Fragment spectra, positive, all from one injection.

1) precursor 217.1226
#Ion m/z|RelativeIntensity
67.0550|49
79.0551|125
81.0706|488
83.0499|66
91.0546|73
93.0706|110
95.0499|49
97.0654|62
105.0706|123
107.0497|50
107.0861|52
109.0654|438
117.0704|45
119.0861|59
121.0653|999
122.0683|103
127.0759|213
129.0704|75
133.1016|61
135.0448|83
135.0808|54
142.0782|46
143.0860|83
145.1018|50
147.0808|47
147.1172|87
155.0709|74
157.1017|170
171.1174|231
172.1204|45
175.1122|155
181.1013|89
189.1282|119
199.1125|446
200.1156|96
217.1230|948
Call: Composition C14H17O2+; not identified further. Confidence 0.99. Retention time: 9.4 min.
Peak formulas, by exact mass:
  67.0550 = C5H7+ (C9H10O2 lost)
  79.0551 = C6H7+ (C8H10O2 lost)
  81.0706 = C6H9+ (C8H8O2 lost)
  83.0499 = C5H7O+ (C9H10O lost)
  91.0546 = C7H7+ (C7H10O2 lost)
  93.0706 = C7H9+ (C7H8O2 lost)
  95.0499 = C6H7O+ (C8H10O lost)
  97.0654 = C6H9O+ (C8H8O lost)
  105.0706 = C8H9+ (C6H8O2 lost)
  107.0497 = C7H7O+ (C7H10O lost)
  107.0861 = C8H11+ (C6H6O2 lost)
  109.0654 = C7H9O+ (C7H8O lost)
  117.0704 = C9H9+ (C5H8O2 lost)
  119.0861 = C9H11+ (C5H6O2 lost)
  121.0653 = C8H9O+ (C6H8O lost)
  127.0759 = C7H11O2+ (C7H6 lost)
  129.0704 = C10H9+ (C4H8O2 lost)
  133.1016 = C10H13+ (C4H4O2 lost)
  135.0448 = C8H7O2+ (C6H10 lost)
  135.0808 = C9H11O+ (C5H6O lost)
  143.0860 = C11H11+ (C3H6O2 lost)
  145.1018 = C11H13+ (C3H4O2 lost)
  147.0808 = C10H11O+ (C4H6O lost)
  147.1172 = C11H15+ (C3H2O2 lost)
  157.1017 = C12H13+ (C2H4O2 lost)
  171.1174 = C13H15+ (CH2O2 lost)
  175.1122 = C12H15O+ (C2H2O lost)
  181.1013 = C14H13+ (2 H2O lost)
  189.1282 = C13H17O+ (CO lost)
  199.1125 = C14H15O+ (H2O lost)
  217.1230 = precursor

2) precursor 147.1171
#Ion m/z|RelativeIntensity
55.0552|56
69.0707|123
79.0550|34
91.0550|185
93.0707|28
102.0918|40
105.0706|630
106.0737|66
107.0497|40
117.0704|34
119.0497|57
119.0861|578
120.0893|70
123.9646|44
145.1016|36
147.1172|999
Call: Composition C11H15+; not identified further. Confidence 1.00. Retention time: 9.4 min.
Peak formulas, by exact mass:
  55.0552 = C4H7+ (C7H8 lost)
  69.0707 = C5H9+ (C6H6 lost)
  79.0550 = C6H7+ (C5H8 lost)
  91.0550 = C7H7+ (C4H8 lost)
  93.0707 = C7H9+ (C4H6 lost)
  105.0706 = C8H9+ (C3H6 lost)
  117.0704 = C9H9+ (C2H6 lost)
  119.0861 = C9H11+ (C2H4 lost)
  147.1172 = precursor

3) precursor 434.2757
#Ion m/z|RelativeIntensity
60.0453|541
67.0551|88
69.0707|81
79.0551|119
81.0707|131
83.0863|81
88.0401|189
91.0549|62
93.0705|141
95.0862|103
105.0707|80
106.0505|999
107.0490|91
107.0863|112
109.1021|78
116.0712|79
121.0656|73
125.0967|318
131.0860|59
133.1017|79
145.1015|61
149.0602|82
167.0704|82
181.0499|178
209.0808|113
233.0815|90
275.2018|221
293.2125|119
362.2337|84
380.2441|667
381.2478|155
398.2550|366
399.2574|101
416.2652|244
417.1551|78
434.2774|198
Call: Ion C21H40NO8+, likely [M+H]+ of C21H39NO8; structure open. Confidence 0.94. Retention time: 9.4 min.
Peak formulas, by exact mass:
  60.0453 = C2H6NO+
  67.0551 = C5H7+
  69.0707 = C5H9+
  79.0551 = C6H7+
  81.0707 = C6H9+
  83.0863 = C6H11+
  88.0401 = C3H6NO2+
  91.0549 = C7H7+
  93.0705 = C7H9+
  95.0862 = C7H11+
  105.0707 = C8H9+
  106.0505 = C3H8NO3+
  107.0490 = C7H7O+
  107.0863 = C8H11+
  109.1021 = C8H13+
  116.0712 = C5H10NO2+
  121.0656 = C8H9O+
  125.0967 = C8H13O+
  131.0860 = C10H11+
  133.1017 = C10H13+
  145.1015 = C11H13+
  149.0602 = C9H9O2+
  167.0704 = C9H11O3+
  181.0499 = C9H9O4+
  233.0815 = C13H13O4+
  275.2018 = C18H27O2+ (C3H13NO6 lost)
  293.2125 = C18H29O3+ (C3H11NO5 lost)
  362.2337 = C21H32NO4+ (H8O4 lost)
  380.2441 = C21H34NO5+ (3 H2O lost)
  398.2550 = C21H36NO6+ (2 H2O lost)
  434.2774 = precursor

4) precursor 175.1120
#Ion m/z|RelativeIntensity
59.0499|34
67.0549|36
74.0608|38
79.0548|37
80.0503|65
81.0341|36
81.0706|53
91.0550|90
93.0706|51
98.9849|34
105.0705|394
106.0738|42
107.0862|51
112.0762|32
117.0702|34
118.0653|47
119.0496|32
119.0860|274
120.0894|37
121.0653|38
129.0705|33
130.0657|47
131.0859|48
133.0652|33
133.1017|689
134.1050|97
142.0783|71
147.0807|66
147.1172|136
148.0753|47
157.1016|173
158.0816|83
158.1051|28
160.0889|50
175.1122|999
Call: Composition C12H15O+; not identified further. Confidence 1.00. Retention time: 9.4 min.
Peak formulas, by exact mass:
  59.0499 = C3H7O+ (C9H8 lost)
  67.0549 = C5H7+ (C7H8O lost)
  79.0548 = C6H7+ (C6H8O lost)
  81.0341 = C5H5O+ (C7H10 lost)
  81.0706 = C6H9+ (C6H6O lost)
  91.0550 = C7H7+ (C5H8O lost)
  93.0706 = C7H9+ (C5H6O lost)
  105.0705 = C8H9+ (C4H6O lost)
  107.0862 = C8H11+ (C4H4O lost)
  117.0702 = C9H9+ (C3H6O lost)
  119.0496 = C8H7O+ (C4H8 lost)
  119.0860 = C9H11+ (C3H4O lost)
  121.0653 = C8H9O+ (C4H6 lost)
  129.0705 = C10H9+ (C2H6O lost)
  131.0859 = C10H11+ (C2H4O lost)
  133.0652 = C9H9O+ (C3H6 lost)
  133.1017 = C10H13+ (C2H2O lost)
  142.0783 = C11H10+•
  147.0807 = C10H11O+ (C2H4 lost)
  147.1172 = C11H15+ (CO lost)
  157.1016 = C12H13+ (H2O lost)
  175.1122 = precursor

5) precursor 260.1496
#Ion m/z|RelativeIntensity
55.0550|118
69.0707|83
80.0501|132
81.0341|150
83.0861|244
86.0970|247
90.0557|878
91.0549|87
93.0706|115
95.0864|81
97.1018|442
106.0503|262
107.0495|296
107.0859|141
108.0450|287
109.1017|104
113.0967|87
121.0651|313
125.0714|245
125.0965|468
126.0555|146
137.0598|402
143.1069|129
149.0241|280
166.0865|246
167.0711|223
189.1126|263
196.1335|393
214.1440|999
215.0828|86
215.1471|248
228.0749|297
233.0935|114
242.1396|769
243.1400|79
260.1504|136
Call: Ion C12H22NO5+, likely [M+H]+ of C12H21NO5; structure open. Likely class: Carboxylic acids and derivatives. Confidence 0.97. Retention time: 9.5 min.
Candidates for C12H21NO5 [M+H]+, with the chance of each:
  0.20 CC(NC(=O)CCCCCCCC(=O)O)C(=O)O (in silico)
  0.80 not listed
Peak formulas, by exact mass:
  55.0550 = C4H7+
  69.0707 = C5H9+ (C7H13NO5 lost)
  80.0501 = C5H6N+ (C7H16O5 lost)
  81.0341 = C5H5O+ (C7H17NO4 lost)
  83.0861 = C6H11+ (C6H11NO5 lost)
  86.0970 = C5H12N+ (C7H10O5 lost)
  90.0557 = C3H8NO2+ (C9H14O3 lost)
  91.0549 = C7H7+ (C5H15NO5 lost)
  93.0706 = C7H9+ (C5H13NO5 lost)
  95.0864 = C7H11+ (C5H11NO5 lost)
  97.1018 = C7H13+ (C5H9NO5 lost)
  106.0503 = C3H8NO3+ (C9H14O2 lost)
  107.0495 = C7H7O+ (C5H15NO4 lost)
  107.0859 = C8H11+ (C4H11NO5 lost)
  108.0450 = C6H6NO+ (C6H16O4 lost)
  109.1017 = C8H13+ (C4H9NO5 lost)
  113.0967 = C7H13O+ (C5H9NO4 lost)
  121.0651 = C8H9O+ (C4H13NO4 lost)
  125.0965 = C8H13O+ (C4H9NO4 lost)
  126.0555 = C6H8NO2+ (C6H14O3 lost)
  137.0598 = C8H9O2+ (C4H13NO3 lost)
  143.1069 = C8H15O2+ (C4H7NO3 lost)
  166.0865 = C9H12NO2+ (C3H10O3 lost)
  167.0711 = C9H11O3+ (C3H11NO2 lost)
  189.1126 = C9H17O4+ (C3H5NO lost)
  196.1335 = C11H18NO2+ (CH2O2 + H2O lost)
  214.1440 = C11H20NO3+ (CH2O2 lost)
  242.1396 = C12H20NO4+ (H2O lost)
  260.1504 = precursor

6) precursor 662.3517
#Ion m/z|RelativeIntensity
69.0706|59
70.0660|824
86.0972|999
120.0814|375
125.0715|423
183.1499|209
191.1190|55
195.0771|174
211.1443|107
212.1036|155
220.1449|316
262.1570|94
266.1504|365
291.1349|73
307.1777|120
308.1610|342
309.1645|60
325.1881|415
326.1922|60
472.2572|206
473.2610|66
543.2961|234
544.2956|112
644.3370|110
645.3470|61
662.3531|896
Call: Ion C31H48N7O9+, likely [M+H]+ of C31H47N7O9; structure open. Likely class: Carboxylic acids and derivatives. Confidence 0.99. Retention time: 9.5 min.
Peak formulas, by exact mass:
  69.0706 = C5H9+
  70.0660 = C4H8N+
  86.0972 = C5H12N+
  120.0814 = C8H10N+
  125.0715 = C6H9N2O+
  183.1499 = C10H19N2O+
  191.1190 = C11H15N2O+
  195.0771 = C9H11N2O3+
  212.1036 = C9H14N3O3+
  220.1449 = C12H18N3O+
  262.1570 = C14H20N3O2+
  266.1504 = C11H18N6O2+•
  291.1349 = C15H19N2O4+
  308.1610 = C13H20N6O3+•
  543.2961 = C27H39N6O6+ (C4H9NO3 lost)
  662.3531 = precursor

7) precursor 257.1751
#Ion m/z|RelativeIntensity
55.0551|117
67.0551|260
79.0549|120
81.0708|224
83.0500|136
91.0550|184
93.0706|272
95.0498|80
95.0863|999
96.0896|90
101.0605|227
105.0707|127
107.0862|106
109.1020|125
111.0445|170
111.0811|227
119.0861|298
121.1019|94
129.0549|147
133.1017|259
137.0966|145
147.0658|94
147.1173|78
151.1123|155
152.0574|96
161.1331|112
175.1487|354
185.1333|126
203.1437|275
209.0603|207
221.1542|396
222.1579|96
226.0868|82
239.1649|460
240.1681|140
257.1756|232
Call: Composition C14H25O4+; not identified further. Confidence 1.00. Retention time: 9.5 min.
Peak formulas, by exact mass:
  55.0551 = C4H7+
  67.0551 = C5H7+ (C9H18O4 lost)
  79.0549 = C6H7+ (C8H18O4 lost)
  81.0708 = C6H9+ (C8H16O4 lost)
  83.0500 = C5H7O+ (C9H18O3 lost)
  91.0550 = C7H7+ (C7H18O4 lost)
  93.0706 = C7H9+ (C7H16O4 lost)
  95.0498 = C6H7O+ (C8H18O3 lost)
  95.0863 = C7H11+ (C7H14O4 lost)
  101.0605 = C5H9O2+ (C9H16O2 lost)
  105.0707 = C8H9+ (C6H16O4 lost)
  107.0862 = C8H11+ (C6H14O4 lost)
  109.1020 = C8H13+ (C6H12O4 lost)
  111.0445 = C6H7O2+ (C8H18O2 lost)
  111.0811 = C7H11O+ (C7H14O3 lost)
  119.0861 = C9H11+ (C5H14O4 lost)
  121.1019 = C9H13+ (C5H12O4 lost)
  129.0549 = C6H9O3+ (C8H16O lost)
  133.1017 = C10H13+ (C4H12O4 lost)
  137.0966 = C9H13O+ (C5H12O3 lost)
  147.0658 = C6H11O4+ (C8H14 lost)
  147.1173 = C11H15+ (C3H10O4 lost)
  151.1123 = C10H15O+ (C4H10O3 lost)
  161.1331 = C12H17+ (C2H8O4 lost)
  175.1487 = C13H19+ (CH6O4 lost)
  185.1333 = C14H17+ (H8O4 lost)
  203.1437 = C14H19O+ (3 H2O lost)
  221.1542 = C14H21O2+ (2 H2O lost)
  239.1649 = C14H23O3+ (H2O lost)
  257.1756 = precursor

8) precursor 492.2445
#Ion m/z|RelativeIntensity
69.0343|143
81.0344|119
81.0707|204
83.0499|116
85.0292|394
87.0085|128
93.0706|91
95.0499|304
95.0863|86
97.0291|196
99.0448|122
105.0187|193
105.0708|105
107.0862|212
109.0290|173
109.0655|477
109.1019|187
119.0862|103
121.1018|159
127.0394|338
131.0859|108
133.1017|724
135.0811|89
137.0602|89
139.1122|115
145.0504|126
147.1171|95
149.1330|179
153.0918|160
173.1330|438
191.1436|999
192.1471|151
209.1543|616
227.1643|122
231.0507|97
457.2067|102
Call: Ion C22H38NO11+, likely [M+NH4]+ of C22H34O11; structure open. Confidence 0.99. Retention time: 9.5 min.
Peak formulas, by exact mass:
  69.0343 = C4H5O+
  81.0344 = C5H5O+
  81.0707 = C6H9+
  83.0499 = C5H7O+
  85.0292 = C4H5O2+
  87.0085 = C3H3O3+
  93.0706 = C7H9+
  95.0499 = C6H7O+
  95.0863 = C7H11+
  97.0291 = C5H5O2+
  99.0448 = C5H7O2+
  105.0187 = C3H5O4+
  105.0708 = C8H9+
  107.0862 = C8H11+
  109.0290 = C6H5O2+
  109.0655 = C7H9O+
  109.1019 = C8H13+
  119.0862 = C9H11+
  121.1018 = C9H13+
  127.0394 = C6H7O3+
  131.0859 = C10H11+
  133.1017 = C10H13+
  135.0811 = C9H11O+
  137.0602 = C8H9O2+
  139.1122 = C9H15O+
  145.0504 = C6H9O4+
  147.1171 = C11H15+
  149.1330 = C11H17+
  153.0918 = C9H13O2+
  173.1330 = C13H17+
  191.1436 = C13H19O+
  209.1543 = C13H21O2+
  231.0507 = C9H11O7+

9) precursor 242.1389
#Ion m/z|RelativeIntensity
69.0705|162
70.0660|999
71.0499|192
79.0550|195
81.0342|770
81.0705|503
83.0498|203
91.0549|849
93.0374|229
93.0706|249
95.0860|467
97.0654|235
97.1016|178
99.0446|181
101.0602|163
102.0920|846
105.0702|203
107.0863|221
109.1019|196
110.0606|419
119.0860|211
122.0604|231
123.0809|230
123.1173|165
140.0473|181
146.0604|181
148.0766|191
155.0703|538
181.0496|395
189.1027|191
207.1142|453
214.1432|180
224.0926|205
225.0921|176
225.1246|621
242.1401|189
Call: Composition C12H20NO4+; not identified further. Confidence 1.00. Retention time: 9.5 min.
Peak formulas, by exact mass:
  69.0705 = C5H9+ (C7H11NO4 lost)
  71.0499 = C4H7O+ (C8H13NO3 lost)
  79.0550 = C6H7+ (C6H13NO4 lost)
  81.0342 = C5H5O+ (C7H15NO3 lost)
  81.0705 = C6H9+ (C6H11NO4 lost)
  83.0498 = C5H7O+ (C7H13NO3 lost)
  91.0549 = C7H7+ (C5H13NO4 lost)
  93.0706 = C7H9+ (C5H11NO4 lost)
  95.0860 = C7H11+ (C5H9NO4 lost)
  97.0654 = C6H9O+ (C6H11NO3 lost)
  97.1016 = C7H13+ (C5H7NO4 lost)
  99.0446 = C5H7O2+ (C7H13NO2 lost)
  101.0602 = C5H9O2+ (C7H11NO2 lost)
  105.0702 = C8H9+ (C4H11NO4 lost)
  107.0863 = C8H11+ (C4H9NO4 lost)
  109.1019 = C8H13+ (C4H7NO4 lost)
  119.0860 = C9H11+ (C3H9NO4 lost)
  123.0809 = C8H11O+ (C4H9NO3 lost)
  123.1173 = C9H15+ (C3H5NO4 lost)
  140.0473 = C7H8O3+•
  155.0703 = C8H11O3+ (C4H9NO lost)
  242.1401 = precursor

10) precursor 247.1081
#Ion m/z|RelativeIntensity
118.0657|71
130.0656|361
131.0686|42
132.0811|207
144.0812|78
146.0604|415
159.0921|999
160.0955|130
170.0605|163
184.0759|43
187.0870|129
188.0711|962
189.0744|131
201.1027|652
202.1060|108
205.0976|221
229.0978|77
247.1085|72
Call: Putatively N-Acetyltryptophan (C13H14N2O3, [M+H]+): CC(=O)NC(Cc1c[nH]c2ccccc12)C(=O)O. Retention time: 9.5 min.
Peak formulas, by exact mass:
  118.0657 = C8H8N+ (C5H7NO3 lost)
  130.0656 = C9H8N+ indolylmethyl (quinolinium)
  132.0811 = C9H10N+ (C4H5NO3 lost)
  144.0812 = C10H10N+ (C3H5NO3 lost)
  146.0604 = C9H8NO+ (C4H7NO2 lost)
  159.0921 = C10H11N2+ tryptophan immonium
  170.0605 = C11H8NO+ (C2H7NO2 lost)
  184.0759 = C12H10NO+ (CH5NO2 lost)
  187.0870 = C11H11N2O+ (C2H4O2 lost)
  188.0711 = C11H10NO2+ (C2H5NO lost)
  201.1027 = C12H13N2O+ (CH2O2 lost)
  205.0976 = C11H13N2O2+ (C2H2O lost)
  229.0978 = C13H13N2O2+ (H2O lost)
  247.1085 = precursor

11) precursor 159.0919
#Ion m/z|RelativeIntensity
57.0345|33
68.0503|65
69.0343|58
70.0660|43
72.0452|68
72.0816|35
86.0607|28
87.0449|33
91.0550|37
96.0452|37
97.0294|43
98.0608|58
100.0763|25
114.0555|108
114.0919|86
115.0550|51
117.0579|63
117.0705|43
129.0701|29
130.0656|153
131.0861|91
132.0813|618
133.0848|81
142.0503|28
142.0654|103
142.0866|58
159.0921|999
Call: Ion C10H11N2+, likely [M+H]+ of C10H10N2; structure open. Confidence 0.93. Retention time: 9.5 min.
Candidates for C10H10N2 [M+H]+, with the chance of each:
  0.28 1,5-Naphthalenediamine, Nc1cccc2c(N)cccc12
  0.72 not listed
Peak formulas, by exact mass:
  68.0503 = C4H6N+ (C6H5N lost)
  70.0660 = C4H8N+ (C6H3N lost)
  91.0550 = C7H7+ (C3H4N2 lost)
  115.0550 = C9H7+ (CH4N2 lost)
  117.0579 = C8H7N+•
  117.0705 = C9H9+ (CH2N2 lost)
  130.0656 = C9H8N+ (CH3N lost)
  132.0813 = C9H10N+ (HCN lost)
  142.0654 = C10H8N+ (NH3 lost)
  159.0921 = precursor

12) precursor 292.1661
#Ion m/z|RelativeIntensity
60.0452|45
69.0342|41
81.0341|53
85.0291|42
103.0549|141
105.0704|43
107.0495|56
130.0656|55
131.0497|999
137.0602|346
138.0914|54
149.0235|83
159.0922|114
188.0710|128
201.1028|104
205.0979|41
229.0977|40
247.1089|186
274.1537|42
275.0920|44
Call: C15H22N3O3+ fits the precursor and fragments; [M+H]+ of C15H21N3O3. Structure not assigned. Retention time: 9.5 min.
Peak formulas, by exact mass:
  60.0452 = C2H6NO+
  69.0342 = C4H5O+
  81.0341 = C5H5O+
  85.0291 = C4H5O2+
  103.0549 = C8H7+ (C7H15N3O3 lost)
  105.0704 = C8H9+ (C7H13N3O3 lost)
  107.0495 = C7H7O+ (C8H15N3O2 lost)
  130.0656 = C9H8N+ (C6H14N2O3 lost)
  131.0497 = C9H7O+ (C6H15N3O2 lost)
  137.0602 = C8H9O2+ (C7H13N3O lost)
  138.0914 = C8H12NO+ (C7H10N2O2 lost)
  149.0235 = C8H5O3+ (C7H17N3 lost)
  159.0922 = C10H11N2+ (C5H11NO3 lost)
  188.0710 = C11H10NO2+ (C4H12N2O lost)
  201.1028 = C12H13N2O+ (C3H9NO2 lost)
  205.0979 = C11H13N2O2+ (C4H9NO lost)
  229.0977 = C13H13N2O2+ (C2H9NO lost)
  247.1089 = C13H15N2O3+ (C2H7N lost)

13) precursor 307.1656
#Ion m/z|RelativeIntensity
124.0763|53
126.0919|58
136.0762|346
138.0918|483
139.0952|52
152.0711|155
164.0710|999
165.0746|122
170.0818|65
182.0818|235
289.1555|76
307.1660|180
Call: Composition C16H23N2O4+; not identified further. Confidence 0.99. Retention time: 9.5 min.
Peak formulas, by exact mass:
  124.0763 = C7H10NO+ (C9H13NO3 lost)
  126.0919 = C7H12NO+ (C9H11NO3 lost)
  136.0762 = C8H10NO+ (C8H13NO3 lost)
  138.0918 = C8H12NO+ (C8H11NO3 lost)
  152.0711 = C8H10NO2+ (C8H13NO2 lost)
  164.0710 = C9H10NO2+ (C7H13NO2 lost)
  170.0818 = C8H12NO3+ (C8H11NO lost)
  182.0818 = C9H12NO3+ (C7H11NO lost)
  289.1555 = C16H21N2O3+ (H2O lost)
  307.1660 = precursor

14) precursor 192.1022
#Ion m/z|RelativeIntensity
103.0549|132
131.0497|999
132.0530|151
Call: Composition C11H14NO2+; not identified further. Confidence 1.00. Retention time: 9.5 min.
Peak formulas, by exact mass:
  103.0549 = C8H7+ (C3H7NO2 lost)
  131.0497 = C9H7O+ (C2H7NO lost)

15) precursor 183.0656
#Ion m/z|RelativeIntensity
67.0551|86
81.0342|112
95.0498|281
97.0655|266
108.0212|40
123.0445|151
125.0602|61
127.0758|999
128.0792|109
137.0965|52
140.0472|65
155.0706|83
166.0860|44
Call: Composition C9H11O4+; not identified further. Confidence 1.00. Retention time: 9.5 min.
Peak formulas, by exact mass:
  67.0551 = C5H7+ (C4H4O4 lost)
  81.0342 = C5H5O+ (C4H6O3 lost)
  95.0498 = C6H7O+ (C3H4O3 lost)
  97.0655 = C6H9O+ (C3H2O3 lost)
  123.0445 = C7H7O2+ (C2H4O2 lost)
  125.0602 = C7H9O2+ (C2H2O2 lost)
  127.0758 = C7H11O2+ (C2O2 lost)
  155.0706 = C8H11O3+ (CO lost)

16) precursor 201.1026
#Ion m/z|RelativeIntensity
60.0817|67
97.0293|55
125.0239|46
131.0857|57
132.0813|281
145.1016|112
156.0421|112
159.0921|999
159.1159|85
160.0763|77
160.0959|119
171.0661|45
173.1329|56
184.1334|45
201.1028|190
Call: Composition C12H13N2O+; not identified further. Confidence 0.99. Retention time: 9.5 min.
Peak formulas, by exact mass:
  131.0857 = C10H11+ (C2H2N2O lost)
  132.0813 = C9H10N+ (C3H3NO lost)
  145.1016 = C11H13+ (CN2O lost)
  159.0921 = C10H11N2+ (C2H2O lost)
  160.0763 = C10H10NO+ (C2H3N lost)
  201.1028 = precursor

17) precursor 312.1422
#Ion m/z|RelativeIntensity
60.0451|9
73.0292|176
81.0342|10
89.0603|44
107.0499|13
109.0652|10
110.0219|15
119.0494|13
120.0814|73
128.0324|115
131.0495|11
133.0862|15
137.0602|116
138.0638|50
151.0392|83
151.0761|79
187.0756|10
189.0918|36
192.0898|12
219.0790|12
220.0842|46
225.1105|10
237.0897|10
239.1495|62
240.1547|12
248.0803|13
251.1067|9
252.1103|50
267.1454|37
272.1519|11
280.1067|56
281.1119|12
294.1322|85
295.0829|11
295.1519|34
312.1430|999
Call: Ion C13H23NNaO6+, likely [M+Na]+ of C13H23NO6; structure open. Confidence 0.95. Retention time: 9.5 min.
Candidates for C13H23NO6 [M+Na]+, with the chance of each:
  0.18 O=C(O)CCCCCCCCC(=O)NC(CO)C(=O)O (in silico)
  0.82 not listed
Peak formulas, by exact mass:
  60.0451 = C2H6NO+
  73.0292 = C3H5O2+
  81.0342 = C5H5O+
  89.0603 = C4H9O2+
  107.0499 = C7H7O+
  109.0652 = C7H9O+
  110.0219 = C3H5NNaO2+
  119.0494 = C8H7O+ (C5H16NNaO5 lost)
  120.0814 = C8H10N+ (C5H13NaO6 lost)
  128.0324 = C3H7NNaO3+ (C10H16O3 lost)
  131.0495 = C9H7O+ (C4H16NNaO5 lost)
  133.0862 = C6H13O3+ (C7H10NNaO3 lost)
  137.0602 = C8H9O2+ (C5H14NNaO4 lost)
  151.0392 = C8H7O3+ (C5H16NNaO3 lost)
  151.0761 = C9H11O2+ (C4H12NNaO4 lost)
  187.0756 = C12H11O2+ (CH12NNaO4 lost)
  189.0918 = C12H13O2+ (CH10NNaO4 lost)
  225.1105 = C10H18NaO4+ (C3H5NO2 lost)
  294.1322 = C13H21NNaO5+ (H2O lost)
  312.1430 = precursor

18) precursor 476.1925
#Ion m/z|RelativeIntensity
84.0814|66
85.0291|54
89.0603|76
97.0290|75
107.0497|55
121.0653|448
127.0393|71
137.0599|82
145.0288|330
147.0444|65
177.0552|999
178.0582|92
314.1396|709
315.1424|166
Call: Ion C24H30NO9+, likely [M+H]+ of C24H29NO9; structure open. Confidence 0.95. Retention time: 9.5 min.
Candidates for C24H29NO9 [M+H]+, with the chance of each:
  0.47 COc1cc(C=CC(=O)NCCc2ccc(O)cc2)ccc1OC1OC(CO)C(O)C(O)C1O
  0.30 N-feruloyl tyramine-4-O-glucoside, COc1cc(C=CC(=O)NCCc2ccc(OC3OC(CO)C(O)C(O)C3O)cc2)ccc1O
  0.23 not listed
Peak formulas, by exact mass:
  84.0814 = C5H10N+
  85.0291 = C4H5O2+
  89.0603 = C4H9O2+
  97.0290 = C5H5O2+
  107.0497 = C7H7O+
  121.0653 = C8H9O+
  127.0393 = C6H7O3+
  137.0599 = C8H9O2+
  145.0288 = C9H5O2+
  147.0444 = C9H7O2+
  177.0552 = C10H9O3+
  314.1396 = C18H20NO4+ (C6H10O5 lost)

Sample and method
Source: Cyrtopodium glutiniferum
MS platform: Q Exactive Plus
Preparation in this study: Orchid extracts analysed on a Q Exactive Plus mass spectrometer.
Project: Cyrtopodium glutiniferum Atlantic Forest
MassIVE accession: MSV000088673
